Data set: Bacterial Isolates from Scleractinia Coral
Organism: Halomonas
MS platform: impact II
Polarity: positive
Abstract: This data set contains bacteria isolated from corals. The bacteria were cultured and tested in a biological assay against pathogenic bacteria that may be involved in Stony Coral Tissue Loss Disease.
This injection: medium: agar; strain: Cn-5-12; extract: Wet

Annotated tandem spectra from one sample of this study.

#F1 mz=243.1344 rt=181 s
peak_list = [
    (84.0445,100.00,"C4H6NO+"),
    (86.0964,75.24,"C5H12N+"),
    (132.1022,55.66,"C6H14NO2+"),
    (197.1290,52.39,"C10H17N2O2+"),
    (243.1349,20.36,"C11H19N2O4+ precursor")
]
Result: Composition C11H19N2O4+; not identified further. Likely class: Carboxylic acids and derivatives.

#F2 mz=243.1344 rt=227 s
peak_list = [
    (84.0445,100.00,"C4H6NO+"),
    (86.0965,79.20,"C5H12N+"),
    (132.1023,53.03,"C6H14NO2+"),
    (141.0658,3.90),
    (197.1292,58.30,"C10H17N2O2+"),
    (243.1342,27.54,"C11H19N2O4+ precursor")
]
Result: Composition C11H19N2O4+; not identified further. Likely class: Carboxylic acids and derivatives.

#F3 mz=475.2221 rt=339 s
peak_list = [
    (70.0647,40.65,"C4H8N+"),
    (171.0768,11.07,"C7H11N2O3+"),
    (217.1340,4.62,"C13H17N2O+"),
    (229.1550,100.00,"C11H21N2O3+")
]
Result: Composition C20H35N4O7S+; not identified further.

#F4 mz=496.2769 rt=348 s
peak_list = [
    (70.0647,100.00,"C4H8N+"),
    (86.0965,3.87),
    (183.1494,46.90,"C10H19N2O+"),
    (184.1522,4.00),
    (266.1139,17.48,"C12H16N3O4+"),
    (328.2221,4.88),
    (351.2023,58.06,"C17H27N4O4+"),
    (379.1974,34.45,"C18H27N4O5+"),
    (478.2655,7.24,"C23H36N5O6+"),
    (496.2763,22.17,"C23H38N5O7+ precursor")
]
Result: Likely formula C23H37N5O7 ([M+H]+, ion C23H38N5O7+). Likely class: Polypeptides.
Chance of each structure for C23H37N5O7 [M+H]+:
  CCC(C)C(NC(=O)C1CCCN1C(=O)CNC(=O)C1CCC(=O)N1)C(=O)NC(C(=O)O)C(C)C (in silico), p=8%
  CC(C)CC(NC(=O)C1CCCN1C(=O)CNC(=O)C1CCC(=O)N1)C(=O)NC(C(=O)O)C(C)C (in silico), p=6%
  other, p=86%

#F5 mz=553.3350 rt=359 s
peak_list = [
    (70.0649,40.50,"C4H8N+"),
    (86.0967,9.87,"C5H12N+"),
    (125.0712,2.91),
    (184.1084,11.66,"C8H14N3O2+"),
    (195.0771,8.80,"C9H11N2O3+"),
    (212.1031,30.74,"C9H14N3O3+"),
    (229.1552,72.95,"C11H21N2O3+"),
    (267.1348,5.10),
    (309.1458,11.75,"C15H21N2O5+"),
    (325.1875,7.18,"C15H25N4O4+"),
    (326.2083,9.50,"C16H28N3O4+"),
    (343.1978,5.48,"C15H27N4O5+"),
    (553.3338,100.00,"C26H45N6O7+ precursor")
]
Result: Likely formula C26H44N6O7 ([M+H]+, ion C26H45N6O7+).

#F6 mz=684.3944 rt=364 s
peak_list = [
    (70.0646,16.28,"C4H8N+"),
    (86.0961,27.98,"C5H12N+"),
    (133.0605,5.12,"C4H9N2O3+"),
    (215.1390,27.83,"C10H19N2O3+"),
    (230.1134,100.00,"C9H16N3O4+"),
    (243.1340,97.56,"C11H19N2O4+"),
    (356.2191,9.59),
    (455.2860,14.48),
    (684.3911,52.73,"C31H54N7O10+ precursor")
]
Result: Likely formula C31H53N7O10 ([M+H]+, ion C31H54N7O10+). Likely class: Carboxylic acids and derivatives.

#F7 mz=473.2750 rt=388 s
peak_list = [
    (70.0648,83.01,"C4H8N+"),
    (86.0962,4.01,"C5H12N+"),
    (120.0807,15.55,"C8H10N+"),
    (217.1347,20.13,"C13H17N2O+"),
    (229.1551,100.00,"C11H21N2O3+"),
    (473.2750,26.03,"C25H37N4O5+ precursor")
]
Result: Composition C25H37N4O5+; not identified further. Likely class: Polypeptides.

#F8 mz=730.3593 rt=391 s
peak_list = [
    (70.0647,48.80,"C4H8N+"),
    (84.0806,8.04,"C5H10N+"),
    (101.1073,3.50),
    (129.1026,14.65,"C6H13N2O+"),
    (147.1133,19.84,"C6H15N2O2+"),
    (167.0824,5.09,"C8H11N2O2+"),
    (217.1341,38.28,"C13H17N2O+"),
    (226.1555,16.13,"C11H20N3O2+"),
    (244.1658,100.00,"C11H22N3O3+"),
    (245.1690,11.36),
    (340.1331,13.40),
    (391.2342,4.16),
    (730.3582,77.78,"C35H52N7O8S+ precursor")
]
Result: Likely formula C35H51N7O8S ([M+H]+, ion C35H52N7O8S+). Likely class: Carboxylic acids and derivatives.

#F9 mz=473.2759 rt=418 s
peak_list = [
    (70.0647,76.37,"C4H8N+"),
    (120.0808,15.37,"C8H10N+"),
    (217.1337,15.61,"C13H17N2O+"),
    (229.1547,100.00,"C11H21N2O3+"),
    (473.2751,25.10,"C25H37N4O5+ precursor")
]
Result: Composition C25H37N4O5+; not identified further. Likely class: Polypeptides.

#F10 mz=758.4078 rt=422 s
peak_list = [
    (70.0646,38.45,"C4H8N+"),
    (120.0810,4.79,"C8H10N+"),
    (169.0975,4.58,"C8H13N2O2+"),
    (171.1133,9.41,"C8H15N2O2+"),
    (199.1074,28.88,"C9H15N2O3+"),
    (217.1334,47.73,"C13H17N2O+"),
    (227.1025,68.02,"C10H15N2O4+"),
    (229.1180,18.64,"C10H17N2O4+"),
    (245.1279,23.61,"C14H17N2O2+"),
    (247.1289,13.10,"C10H19N2O5+"),
    (268.1658,11.74,"C13H22N3O3+"),
    (326.1711,6.14,"C15H24N3O5+"),
    (344.1810,96.83,"C15H26N3O6+"),
    (491.2498,5.24,"C24H35N4O7+"),
    (588.3003,13.13,"C24H42N7O10+"),
    (758.4048,100.00,"C37H56N7O10+ precursor")
]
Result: Likely formula C37H55N7O10 ([M+H]+, ion C37H56N7O10+). Likely class: Carboxylic acids and derivatives.
Chance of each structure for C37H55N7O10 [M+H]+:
  CC(NC(=O)C(N)C(C)C)C(=O)N1CCCC1C(=O)NC(Cc1ccccc1)C(=O)N1CCCC1C(=O)NC(CCC(=O)O)C(=O)NC(C(=O)O)C(C)C (in silico), p=19%
  other, p=81%

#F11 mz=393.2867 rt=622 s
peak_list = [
    (72.0804,4.99,"C4H10N+"),
    (98.9845,6.28),
    (146.1656,22.60,"C7H20N3+"),
    (155.0109,4.90),
    (209.1289,10.83,"C11H17N2O2+"),
    (292.2025,14.82,"C16H26N3O2+"),
    (302.1869,18.68,"C19H26O3+•"),
    (311.2581,9.95,"C19H35O3+"),
    (376.2600,100.00,"C21H34N3O3+")
]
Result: Tentative composition C21H37N4O3+.
Chance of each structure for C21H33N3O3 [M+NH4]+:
  CC(C)(C)C(=O)Nc1cc(NC(=O)C(C)(C)C)cc(NC(=O)C(C)(C)C)c1, p=23%
  other, p=77%

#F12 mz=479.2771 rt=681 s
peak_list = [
    (69.0698,6.18,"C5H9+"),
    (79.0540,4.16,"C6H7+"),
    (81.0698,12.03,"C6H9+"),
    (83.0856,12.88,"C6H11+"),
    (95.0856,17.05,"C7H11+"),
    (98.9844,45.24,"H4O4P+"),
    (109.1014,8.54,"C8H13+"),
    (121.1013,10.03,"C9H13+"),
    (135.1170,10.23,"C10H15+"),
    (149.1335,5.03,"C11H17+"),
    (155.0107,76.32,"C3H8O5P+"),
    (229.0481,6.61,"C6H14O7P+"),
    (251.2375,9.56,"C17H31O+"),
    (325.2739,100.00,"C20H37O3+"),
    (405.2405,3.96),
    (461.2660,17.61,"C23H42O7P+")
]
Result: Composition C23H44O8P+; not identified further. Likely class: Glycerophospholipids.

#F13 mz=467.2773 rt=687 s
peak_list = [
    (81.0695,4.28,"C6H9+"),
    (95.0857,8.21,"C7H11+"),
    (98.9844,33.30,"H4O4P+"),
    (155.0109,63.82,"C3H8O5P+"),
    (229.0476,6.76,"C6H14O7P+"),
    (313.2741,100.00,"C19H37O3+"),
    (449.2667,13.61,"C22H42O7P+")
]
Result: Composition C22H44O8P+; not identified further. Likely class: Glycerophospholipids.

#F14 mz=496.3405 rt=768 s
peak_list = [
    (86.0966,17.53,"C5H12N+"),
    (104.1071,54.69,"C5H14NO+"),
    (125.0001,13.42,"C2H6O4P+"),
    (184.0739,100.00,"C5H15NO4P+"),
    (496.3392,66.41,"C24H51NO7P+ precursor")
]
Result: LPC 16:0, C24H50NO7P, [M+H]+; lysophosphatidylcholine by its class-specific fragments. Branching and the place of the chain on the backbone are not determined.

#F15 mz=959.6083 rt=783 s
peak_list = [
    (216.0638,3.75),
    (308.2952,4.71,"C20H38NO+"),
    (339.2895,81.40,"C21H39O3+"),
    (340.2928,17.47),
    (462.2982,4.29,"C23H45NO6P+"),
    (480.3082,100.00,"C23H47NO7P+"),
    (481.3115,23.95),
    (959.6071,13.57,"C46H93N2O14P2+ precursor")
]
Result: Composition C46H93N2O14P2+; not identified further. Likely class: Glycerophospholipids.

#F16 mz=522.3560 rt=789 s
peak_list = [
    (86.0968,20.97,"C5H12N+"),
    (104.1076,53.47,"C5H14NO+"),
    (105.1108,3.05),
    (125.0005,17.76,"C2H6O4P+"),
    (166.0640,5.49),
    (184.0747,98.39),
    (185.0777,7.24),
    (504.3468,3.75),
    (522.3576,100.00,"C26H53NO7P+ precursor")
]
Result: [M+H]+ of LPC 18:1, C26H52NO7P (rule-based lipid annotation).

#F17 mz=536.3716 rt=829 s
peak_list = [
    (86.0964,16.04,"C5H12N+"),
    (104.1071,48.75,"C5H14NO+"),
    (125.0000,11.87,"C2H6O4P+"),
    (166.0632,3.04),
    (184.0737,100.00,"C5H15NO4P+"),
    (185.0770,5.16),
    (536.3705,47.19,"C27H55NO7P+ precursor")
]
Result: Fragments are those of a lysophosphatidylcholine. Mass fits LPC 19:1, C27H54NO7P, as [M+H]+. Double-bond position and branching are not determined.

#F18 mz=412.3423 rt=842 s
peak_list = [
    (95.0854,4.47,"C7H11+"),
    (102.0917,14.21,"C5H12NO+"),
    (148.0973,100.00,"C6H14NO3+"),
    (412.3420,81.69,"C24H46NO4+ precursor")
]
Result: Composition C24H46NO4+; not identified further. Likely class: Carboxylic acids and derivatives.

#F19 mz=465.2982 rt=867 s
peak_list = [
    (69.0695,5.87,"C5H9+"),
    (83.0856,13.49,"C6H11+"),
    (95.0856,13.28,"C7H11+"),
    (97.1013,11.68,"C7H13+"),
    (109.1017,7.24,"C8H13+"),
    (112.9999,98.93,"CH6O4P+"),
    (135.1177,5.13,"C10H15+"),
    (169.0260,100.00,"C4H10O5P+"),
    (187.0368,8.89,"C4H12O6P+"),
    (353.3051,65.14,"C22H41O3+"),
    (447.2869,23.22,"C23H44O6P+")
]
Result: Likely formula C23H45O7P ([M+H]+, ion C23H46O7P+). Likely class: Glycerophospholipids.
Chance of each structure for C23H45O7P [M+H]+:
  CCCCCCCCCC=CCCCCCCCC(=O)OCC(O)COP(=O)(O)OC (in silico), p=15%
  other, p=85%

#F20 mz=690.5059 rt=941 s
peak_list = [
    (69.0697,7.40,"C5H9+"),
    (71.0853,7.21,"C5H11+"),
    (81.0698,19.31,"C6H9+"),
    (83.0855,15.12,"C6H11+"),
    (85.1011,9.65,"C6H13+"),
    (95.0855,29.42,"C7H11+"),
    (97.1012,15.25,"C7H13+"),
    (109.1012,19.04,"C8H13+"),
    (111.1169,8.43,"C8H15+"),
    (121.1011,13.84,"C9H13+"),
    (123.1170,13.48,"C9H15+"),
    (135.1172,12.87,"C10H15+"),
    (137.1324,9.25,"C10H17+"),
    (149.1329,7.17,"C11H17+"),
    (237.2219,10.19,"C16H29O+"),
    (535.4714,100.00,"C34H63O4+"),
    (547.4723,9.89,"C35H63O4+"),
    (690.5057,58.59,"C37H73NO8P+ precursor")
]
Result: Composition C37H73NO8P+; not identified further. Likely class: Glycerophospholipids.
